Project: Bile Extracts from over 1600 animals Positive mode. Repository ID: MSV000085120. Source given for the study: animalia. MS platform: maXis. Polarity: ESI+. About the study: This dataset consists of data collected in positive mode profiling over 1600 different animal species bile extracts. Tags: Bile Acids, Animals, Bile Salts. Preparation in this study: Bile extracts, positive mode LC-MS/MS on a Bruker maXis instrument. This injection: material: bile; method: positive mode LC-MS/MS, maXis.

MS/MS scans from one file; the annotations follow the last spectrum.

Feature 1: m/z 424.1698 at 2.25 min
103.0541:9 = C8H7+,107.0461:5 = C2H7N2O3+,120.0806:100 = C8H10N+,121.0857:20,130.0485:19 = C5H8NO3+,131.0502:18 = C9H7O+,140.1120:5,147.1186:6,148.0568:8,149.0605:5 = C9H9O2+
166.0872:69 = C9H12NO2+,168.0615:13 = C3H10N3O5+,182.0711:4 = C11H8N3+,186.0918:41 = C12H12NO+,187.0940:9,195.0805:7 = C14H11O+,196.0559:6 = C4H10N3O6+,200.1063:6 = C13H14NO+,204.0971:7 = C7H14N3O4+,206.0354:5
207.0587:7 = C6H11N2O6+,232.0979:36 = C13H14NO3+,233.1022:6,241.0770:13,242.0661:8 = C10H12NO6+,259.1039:10,277.1831:4,278.1000:8,295.1133:7 = C10H19N2O8+,299.0546:5 = C16H11O6+
315.1371:5
Feature 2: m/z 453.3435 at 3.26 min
100.0886:4,100.1127:51 = C6H14N+,101.1159:5,128.0691:6,139.0822:6,140.0714:7 = C7H10NO2+,145.1028:4 = C11H13+,174.0663:4 = C9H8N3O+,175.1497:5 = C13H19+,182.1543:34 = C11H20NO+
183.1444:4,192.1352:5,197.1159:4 = C11H17O3+,209.1641:71 = C12H21N2O+,210.1471:83,211.1505:12,226.1918:44 = C12H24N3O+,227.1761:7 = C12H23N2O2+,228.1517:8 = C14H18N3+,260.0602:4
279.1599:4 = C16H23O4+,308.2647:4,326.2769:31 = C18H36N3O2+,327.2857:7 = C20H39O3+,336.2234:17,337.2303:4,343.3138:4 = C23H39N2+,417.3141:4,435.2537:4,435.3300:42 = C24H43N4O3+ loss of H2O
436.3212:9 = C24H42N3O4+ loss of NH3,453.3428:100 = C24H45N4O4+ (precursor)
Feature 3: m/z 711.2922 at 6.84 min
104.1054:11 = C5H14NO+,167.0620:13,184.0251:9,184.0726:100,185.0708:14,189.0103:18,226.9520:9,249.0457:15,270.9992:13,271.0358:57
272.0022:9,272.0374:13,289.0372:70,310.0341:10,355.0829:20,369.0082:13,369.9886:13,374.3143:11,409.0658:11,451.0206:29
502.1481:10,502.3217:13,534.9646:10,583.1439:9,599.1648:12 = C29H28FN2O11+,611.2830:22,693.2292:17,693.2811:37 = C37H42FN2O10+ loss of H2O,694.2820:19,697.0969:13
707.4723:16,709.1901:12
Feature 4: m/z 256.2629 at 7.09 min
102.0898:12 = C5H12NO+,105.0678:2,116.1059:4 = C6H14NO+,135.1100:3,145.9813:3,172.1601:2,186.1853:4 = C11H24NO+ loss of C5H10,202.2111:2,238.2538:4 = C16H32N+ loss of H2O,256.2622:100 = C16H34NO+ (precursor)

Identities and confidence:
1 (424.1698): Likely formula C19H25N3O8 ([M+H]+, ion C19H26N3O8+). Likely class: Carboxylic acids and derivatives.
Possible structures for C19H25N3O8 [M+H]+ (probability): 0.17 NC(CCC(=O)NC(CCC(=O)NC(Cc1ccccc1)C(=O)O)C(=O)O)C(=O)O (in silico); 0.03 NC(CCC(=O)NC(CCC(=O)O)C(=O)NC(Cc1ccccc1)C(=O)O)C(=O)O (in silico); 0.80 other
2 (453.3435): Composition C24H45N4O4+; not identified further. Likely class: Lactams.
3 (711.2922): Level 4: C37H43FN2O11 | [M+H]+.
4 (256.2629): Likely formula C16H33NO ([M+H]+, ion C16H34NO+). (p = 0.90).
Possible structures for C16H33NO [M+H]+ (probability): 0.38 N-undecylpentanamide, CCCCCCCCCCCNC(=O)CCCC; 0.06 N-(9-methyldecyl)pentanamide, CCCCC(=O)NCCCCCCCCC(C)C; 0.03 N,N-dimethyltetradecanamide, CCCCCCCCCCCCCC(=O)N(C)C; 0.53 other
